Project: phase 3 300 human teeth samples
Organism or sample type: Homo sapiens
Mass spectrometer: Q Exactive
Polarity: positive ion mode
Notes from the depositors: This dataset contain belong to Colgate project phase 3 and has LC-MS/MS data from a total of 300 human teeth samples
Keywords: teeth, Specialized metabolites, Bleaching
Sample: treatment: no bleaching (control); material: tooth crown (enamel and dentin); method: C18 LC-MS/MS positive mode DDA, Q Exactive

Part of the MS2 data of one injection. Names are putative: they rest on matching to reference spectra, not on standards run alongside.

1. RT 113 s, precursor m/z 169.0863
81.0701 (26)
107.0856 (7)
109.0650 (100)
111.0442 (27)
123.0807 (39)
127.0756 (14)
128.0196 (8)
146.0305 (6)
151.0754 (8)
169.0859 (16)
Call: C9H13O3+; most likely C9H12O3 as [M+H]+. No structure assigned.
Chance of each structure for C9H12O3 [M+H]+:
0.10 3,5-dimethyl-5-(2-oxopropyl)furan-2-one, CC(=O)CC1(C)C=C(C)C(=O)O1
0.08 3-methyl-2-(3-oxobutyl)-2H-furan-5-one, CC(=O)CCC1OC(=O)C=C1C
0.04 CC(=O)CC1(C)OC(C)=CC1=O (in silico)
0.78 none of these

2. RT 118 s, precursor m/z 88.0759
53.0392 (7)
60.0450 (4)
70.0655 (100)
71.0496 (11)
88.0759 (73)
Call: C4H10NO+; most likely C4H9NO as [M+H]+. No structure assigned.
Chance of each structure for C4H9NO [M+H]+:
0.12 3-aminobut-3-en-2-ol, C=C(N)C(C)O
0.04 1-aminobut-3-en-1-ol, C=CCC(N)O
0.04 2-methylazetidin-2-ol, CC1(O)CCN1
0.80 none of these

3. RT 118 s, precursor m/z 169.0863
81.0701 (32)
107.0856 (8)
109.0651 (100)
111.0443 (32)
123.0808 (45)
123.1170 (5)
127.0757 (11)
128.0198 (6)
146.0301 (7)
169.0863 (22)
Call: C9H13O3+; most likely C9H12O3 as [M+H]+. No structure assigned.
Chance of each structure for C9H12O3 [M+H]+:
0.24 3-methyl-2-(3-oxobutyl)-2H-furan-5-one, CC(=O)CCC1OC(=O)C=C1C
0.08 CC(=O)CCC1=C(C)COC1=O (in silico)
0.05 3,5-dimethyl-5-(2-oxopropyl)furan-2-one, CC(=O)CC1(C)C=C(C)C(=O)O1
0.03 2-(3-oxobutyl)cyclopentane-1,3-dione, CC(=O)CCC1C(=O)CCC1=O
0.60 none of these

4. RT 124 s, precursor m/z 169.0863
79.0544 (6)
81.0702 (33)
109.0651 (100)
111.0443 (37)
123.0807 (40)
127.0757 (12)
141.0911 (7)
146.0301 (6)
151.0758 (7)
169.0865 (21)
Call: C9H13O3+; most likely C9H12O3 as [M+H]+. No structure assigned.
Chance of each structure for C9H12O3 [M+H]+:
0.13 3-methyl-2-(3-oxobutyl)-2H-furan-5-one, CC(=O)CCC1OC(=O)C=C1C
0.05 3,5-dimethyl-5-(2-oxopropyl)furan-2-one, CC(=O)CC1(C)C=C(C)C(=O)O1
0.04 CC(=O)CCC1=C(C)COC1=O (in silico)
0.78 none of these

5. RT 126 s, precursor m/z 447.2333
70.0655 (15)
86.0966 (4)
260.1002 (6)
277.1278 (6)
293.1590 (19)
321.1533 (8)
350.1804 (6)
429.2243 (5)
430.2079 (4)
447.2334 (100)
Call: Ion C19H32N6NaO5+; neutral C19H32N6O5, RDBE 7; structure open.

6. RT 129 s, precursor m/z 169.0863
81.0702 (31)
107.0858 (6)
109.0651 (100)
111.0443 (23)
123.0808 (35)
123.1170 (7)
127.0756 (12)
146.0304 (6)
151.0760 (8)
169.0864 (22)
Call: Ion formula C9H13O3+; adduct and structure open.

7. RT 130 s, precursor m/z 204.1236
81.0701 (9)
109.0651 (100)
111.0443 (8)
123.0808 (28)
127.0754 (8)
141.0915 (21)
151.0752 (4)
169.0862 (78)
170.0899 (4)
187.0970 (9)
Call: Ion formula C9H18NO4+; adduct and structure open.

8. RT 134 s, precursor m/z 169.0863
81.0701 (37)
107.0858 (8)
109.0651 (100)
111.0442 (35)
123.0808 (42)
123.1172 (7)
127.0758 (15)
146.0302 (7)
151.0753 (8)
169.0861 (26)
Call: Ion formula C9H13O3+; adduct and structure open.

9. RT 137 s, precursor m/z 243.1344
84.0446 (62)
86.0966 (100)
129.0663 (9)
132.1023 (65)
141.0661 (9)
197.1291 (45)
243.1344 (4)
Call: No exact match. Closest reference: Pyroglutamylvaline, CC(C)C(NC(=O)C1CCC(=O)N1)C(=O)O ([M+H]+ 229.1183), shifted by +14.0157 (+CH2). (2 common, 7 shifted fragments) Ion C11H19N2O4+, neutral C11H18N2O4. Reads as one more CH2 (methylated form or homolog). The link is tentative.

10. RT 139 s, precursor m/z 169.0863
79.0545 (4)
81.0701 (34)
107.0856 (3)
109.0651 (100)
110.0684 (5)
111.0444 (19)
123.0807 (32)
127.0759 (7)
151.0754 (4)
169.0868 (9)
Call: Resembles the [M+H]+ spectrum of 4-hydroxy-3-methylbenzoic acid (Cc1cc(C(=O)O)ccc1O, m/z 153.0546); the precursor differs by +CH4. 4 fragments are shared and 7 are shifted. Likely C9H12O3, observed as [M+H]+. The formula is firmer than the structure.

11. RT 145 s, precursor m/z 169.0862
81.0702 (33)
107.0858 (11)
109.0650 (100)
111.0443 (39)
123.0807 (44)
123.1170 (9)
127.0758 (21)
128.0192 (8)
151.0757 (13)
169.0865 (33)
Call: C9H13O3+; most likely C9H12O3 as [M+H]+. No structure assigned.
Chance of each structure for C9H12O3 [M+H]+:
0.10 3,5-dimethyl-5-(2-oxopropyl)furan-2-one, CC(=O)CC1(C)C=C(C)C(=O)O1
0.08 3-methyl-2-(3-oxobutyl)-2H-furan-5-one, CC(=O)CCC1OC(=O)C=C1C
0.04 CC(=O)CC1(C)OC(C)=CC1=O (in silico)
0.78 none of these

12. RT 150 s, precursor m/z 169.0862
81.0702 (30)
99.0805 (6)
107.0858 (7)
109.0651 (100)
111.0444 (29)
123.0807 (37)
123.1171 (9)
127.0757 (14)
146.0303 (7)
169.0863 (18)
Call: Ion formula C9H13O3+; adduct and structure open.

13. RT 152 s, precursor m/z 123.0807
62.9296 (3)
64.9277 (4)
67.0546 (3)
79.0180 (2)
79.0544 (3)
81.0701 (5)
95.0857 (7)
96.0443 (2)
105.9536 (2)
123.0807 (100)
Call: C8H11O+; most likely C8H10O as [M+H]+. No structure assigned.
Chance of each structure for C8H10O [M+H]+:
0.05 2-Phenylethanol, OCCc1ccccc1
0.05 2-Methylbenzyl alcohol, Cc1ccccc1CO
0.04 4-Methylbenzyl alcohol, Cc1ccc(CO)cc1
0.04 3-methylbenzyl alcohol, Cc1cccc(CO)c1
0.04 1-Phenylethanol, CC(O)c1ccccc1
0.78 none of these

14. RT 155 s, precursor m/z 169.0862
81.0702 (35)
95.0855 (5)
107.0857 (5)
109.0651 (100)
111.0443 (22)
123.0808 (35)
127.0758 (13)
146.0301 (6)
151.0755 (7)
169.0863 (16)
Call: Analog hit: 4-hydroxy-3-methylbenzoic acid | Cc1cc(C(=O)O)ccc1O | [M+H]+ | delta +16.0313 | +CH4. (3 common, 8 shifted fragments) Ion C9H13O3+, neutral C9H12O3. The link is tentative.

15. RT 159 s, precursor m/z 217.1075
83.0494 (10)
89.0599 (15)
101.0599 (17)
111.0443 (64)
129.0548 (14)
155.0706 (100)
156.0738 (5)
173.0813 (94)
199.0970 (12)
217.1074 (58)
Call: Ion formula C10H17O5+; adduct and structure open.

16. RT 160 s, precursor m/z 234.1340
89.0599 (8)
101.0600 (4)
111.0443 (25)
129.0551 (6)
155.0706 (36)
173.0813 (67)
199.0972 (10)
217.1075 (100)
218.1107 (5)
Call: Ion formula C10H20NO5+; adduct and structure open.

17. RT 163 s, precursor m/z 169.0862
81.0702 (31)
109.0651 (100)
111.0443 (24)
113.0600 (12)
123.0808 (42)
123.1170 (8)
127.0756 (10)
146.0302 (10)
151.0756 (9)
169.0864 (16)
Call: Ion formula C9H13O3+; adduct and structure open.

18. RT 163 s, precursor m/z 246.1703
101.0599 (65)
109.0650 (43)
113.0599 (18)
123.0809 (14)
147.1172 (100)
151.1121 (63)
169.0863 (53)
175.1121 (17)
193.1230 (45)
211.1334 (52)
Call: Ion formula C12H24NO4+; adduct and structure open.

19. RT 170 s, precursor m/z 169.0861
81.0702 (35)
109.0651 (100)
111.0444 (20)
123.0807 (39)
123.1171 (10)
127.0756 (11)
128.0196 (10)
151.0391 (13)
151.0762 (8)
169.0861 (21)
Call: C9H13O3+; most likely C9H12O3 as [M+H]+. No structure assigned.
Chance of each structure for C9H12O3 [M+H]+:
0.27 3-methyl-2-(3-oxobutyl)-2H-furan-5-one, CC(=O)CCC1OC(=O)C=C1C
0.14 3,5-dimethyl-5-(2-oxopropyl)furan-2-one, CC(=O)CC1(C)C=C(C)C(=O)O1
0.05 CC(=O)CCC1=C(C)COC1=O (in silico)
0.54 none of these

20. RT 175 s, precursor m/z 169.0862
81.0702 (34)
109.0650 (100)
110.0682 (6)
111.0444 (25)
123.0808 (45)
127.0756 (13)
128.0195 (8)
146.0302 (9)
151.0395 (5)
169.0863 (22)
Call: C9H13O3+; most likely C9H12O3 as [M+H]+. No structure assigned.
Chance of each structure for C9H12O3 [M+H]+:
0.27 3-methyl-2-(3-oxobutyl)-2H-furan-5-one, CC(=O)CCC1OC(=O)C=C1C
0.14 3,5-dimethyl-5-(2-oxopropyl)furan-2-one, CC(=O)CC1(C)C=C(C)C(=O)O1
0.05 CC(=O)CCC1=C(C)COC1=O (in silico)
0.54 none of these

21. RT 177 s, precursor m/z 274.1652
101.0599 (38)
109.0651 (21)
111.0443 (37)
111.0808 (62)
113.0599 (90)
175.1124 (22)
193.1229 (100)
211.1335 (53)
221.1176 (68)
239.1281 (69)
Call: Ion formula C13H24NO5+; adduct and structure open.

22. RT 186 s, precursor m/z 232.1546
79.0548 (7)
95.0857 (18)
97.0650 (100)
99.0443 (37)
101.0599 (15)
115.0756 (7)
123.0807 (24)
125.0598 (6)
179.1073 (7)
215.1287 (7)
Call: Ion formula C11H22NO4+; adduct and structure open.

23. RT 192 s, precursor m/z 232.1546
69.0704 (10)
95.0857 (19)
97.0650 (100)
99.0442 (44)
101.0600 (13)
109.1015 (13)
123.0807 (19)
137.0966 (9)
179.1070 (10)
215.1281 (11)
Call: Ion formula C11H22NO4+; adduct and structure open.

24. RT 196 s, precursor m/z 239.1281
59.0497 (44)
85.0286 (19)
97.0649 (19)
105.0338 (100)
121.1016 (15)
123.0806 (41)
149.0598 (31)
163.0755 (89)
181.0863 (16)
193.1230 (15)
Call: Ion formula C13H19O4+; adduct and structure open.

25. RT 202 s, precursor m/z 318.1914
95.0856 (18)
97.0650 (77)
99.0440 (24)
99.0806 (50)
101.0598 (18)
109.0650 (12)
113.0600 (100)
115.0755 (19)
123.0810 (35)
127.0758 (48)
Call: C15H28NO6+; most likely C15H24O6 as [M+NH4]+. No structure assigned.

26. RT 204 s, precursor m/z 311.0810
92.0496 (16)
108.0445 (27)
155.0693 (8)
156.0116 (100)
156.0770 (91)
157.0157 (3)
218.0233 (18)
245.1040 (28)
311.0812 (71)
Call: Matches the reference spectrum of Sulfadimethoxine. Formula C12H14N4O4S, ion [M+H]+, structure COc1cc(NS(=O)(=O)c2ccc(N)cc2)nc(OC)n1. Could also be Sulfadoxine (COc1ncnc(NS(=O)(=O)c2ccc(N)cc2)c1OC).

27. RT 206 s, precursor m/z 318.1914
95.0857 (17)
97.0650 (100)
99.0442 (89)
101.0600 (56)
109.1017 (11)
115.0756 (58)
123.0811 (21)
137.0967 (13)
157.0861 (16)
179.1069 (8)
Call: C15H28NO6+; most likely C15H24O6 as [M+NH4]+. No structure assigned.
Chance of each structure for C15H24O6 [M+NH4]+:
0.12 CC=COC1C(C2COC(C)(C)O2)OC2OC(C)(C)OC21
0.88 none of these

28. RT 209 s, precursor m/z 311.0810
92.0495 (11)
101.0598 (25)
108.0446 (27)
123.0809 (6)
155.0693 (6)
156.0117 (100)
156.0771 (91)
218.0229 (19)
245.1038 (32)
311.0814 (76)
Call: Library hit: Sulfadimethoxine; C12H14N4O4S; [M+H]+; COc1cc(NS(=O)(=O)c2ccc(N)cc2)nc(OC)n1.

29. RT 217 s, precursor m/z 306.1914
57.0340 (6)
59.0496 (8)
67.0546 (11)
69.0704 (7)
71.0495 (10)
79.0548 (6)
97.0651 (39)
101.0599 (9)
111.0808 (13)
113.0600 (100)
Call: Ion formula C14H28NO6+; adduct and structure open.

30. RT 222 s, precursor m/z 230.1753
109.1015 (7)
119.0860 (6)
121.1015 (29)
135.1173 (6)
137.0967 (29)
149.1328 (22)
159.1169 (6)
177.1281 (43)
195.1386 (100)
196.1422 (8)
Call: C12H24NO3+; most likely C12H20O3 as [M+NH4]+. No structure assigned. Likely class: Lactones.

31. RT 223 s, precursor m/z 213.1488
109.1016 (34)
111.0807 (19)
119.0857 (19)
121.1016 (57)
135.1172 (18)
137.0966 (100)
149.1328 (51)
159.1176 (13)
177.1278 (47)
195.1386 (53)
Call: C12H21O3+; most likely C12H20O3 as [M+H]+. No structure assigned.

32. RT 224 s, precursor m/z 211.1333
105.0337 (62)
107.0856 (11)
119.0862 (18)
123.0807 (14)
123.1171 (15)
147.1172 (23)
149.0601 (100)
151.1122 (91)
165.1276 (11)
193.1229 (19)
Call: Ion formula C12H19O3+; adduct and structure open.

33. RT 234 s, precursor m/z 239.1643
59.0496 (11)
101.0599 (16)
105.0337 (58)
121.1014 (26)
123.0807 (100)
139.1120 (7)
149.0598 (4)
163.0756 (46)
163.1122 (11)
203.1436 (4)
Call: C14H23O3+; most likely C14H22O3 as [M+H]+. No structure assigned.
Chance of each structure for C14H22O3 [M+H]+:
0.11 2-[(3S,4R)-4-methyl-2-oxo-3-(3-oxobutyl)cyclohexyl]propanal, CC(=O)CCC1C(=O)C(C(C)C=O)CCC1C
0.03 CC(=O)CC=C=C1C(C)(C)CC(O)CC1(C)O
0.86 none of these

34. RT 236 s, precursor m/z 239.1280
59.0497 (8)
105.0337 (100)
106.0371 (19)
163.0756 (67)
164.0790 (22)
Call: C13H19O4+; most likely C13H18O4 as [M+H]+. No structure assigned.
Chance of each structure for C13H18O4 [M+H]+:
0.30 1-(2-hydroxypropoxy)propan-2-yl benzoate, CC(O)COCC(C)OC(=O)c1ccccc1
0.12 3-(3-hydroxypropoxy)propyl benzoate, O=C(OCCCOCCCO)c1ccccc1
0.06 2-(2-hydroxypropoxy)propyl benzoate, CC(O)COC(C)COC(=O)c1ccccc1
0.06 1-(1-hydroxypropan-2-yloxy)propan-2-yl benzoate, CC(CO)OCC(C)OC(=O)c1ccccc1
0.03 2-(1-hydroxypropan-2-yloxy)propyl benzoate, CC(CO)OC(C)COC(=O)c1ccccc1
0.43 none of these

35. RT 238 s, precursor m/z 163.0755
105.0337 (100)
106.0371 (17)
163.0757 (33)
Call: Ion formula C10H11O2+; adduct and structure open. Possibly formed in the source.

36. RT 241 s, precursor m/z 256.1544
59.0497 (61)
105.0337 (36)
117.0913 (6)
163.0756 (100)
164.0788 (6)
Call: C13H22NO4+; most likely C13H18O4 as [M+NH4]+. No structure assigned. Likely class: Benzene and substituted derivatives.
Chance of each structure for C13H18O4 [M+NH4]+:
0.13 1-(2-hydroxypropoxy)propan-2-yl benzoate, CC(O)COCC(C)OC(=O)c1ccccc1
0.10 1-(1-hydroxypropan-2-yloxy)propan-2-yl benzoate, CC(CO)OCC(C)OC(=O)c1ccccc1
0.04 2-(2-hydroxypropoxy)propyl benzoate, CC(O)COC(C)COC(=O)c1ccccc1
0.03 2-(1-hydroxypropan-2-yloxy)propyl benzoate, CC(CO)OC(C)COC(=O)c1ccccc1
0.70 none of these

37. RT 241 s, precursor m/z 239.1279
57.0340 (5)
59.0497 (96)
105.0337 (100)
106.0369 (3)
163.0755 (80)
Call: C13H19O4+; most likely C13H18O4 as [M+H]+. No structure assigned.
Chance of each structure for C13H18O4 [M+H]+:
0.05 1-(1-hydroxypropan-2-yloxy)propan-2-yl benzoate, CC(CO)OCC(C)OC(=O)c1ccccc1
0.04 3-(3-hydroxypropoxy)propyl benzoate, O=C(OCCCOCCCO)c1ccccc1
0.03 1-(2-hydroxypropoxy)propan-2-yl benzoate, CC(O)COCC(C)OC(=O)c1ccccc1
0.88 none of these

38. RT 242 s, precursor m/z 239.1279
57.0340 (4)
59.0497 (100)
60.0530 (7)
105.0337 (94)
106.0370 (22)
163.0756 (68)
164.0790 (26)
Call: C13H19O4+; most likely C13H18O4 as [M+H]+. No structure assigned.
Chance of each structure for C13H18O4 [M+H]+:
0.05 1-(1-hydroxypropan-2-yloxy)propan-2-yl benzoate, CC(CO)OCC(C)OC(=O)c1ccccc1
0.04 3-(3-hydroxypropoxy)propyl benzoate, O=C(OCCCOCCCO)c1ccccc1
0.03 1-(2-hydroxypropoxy)propan-2-yl benzoate, CC(O)COCC(C)OC(=O)c1ccccc1
0.88 none of these
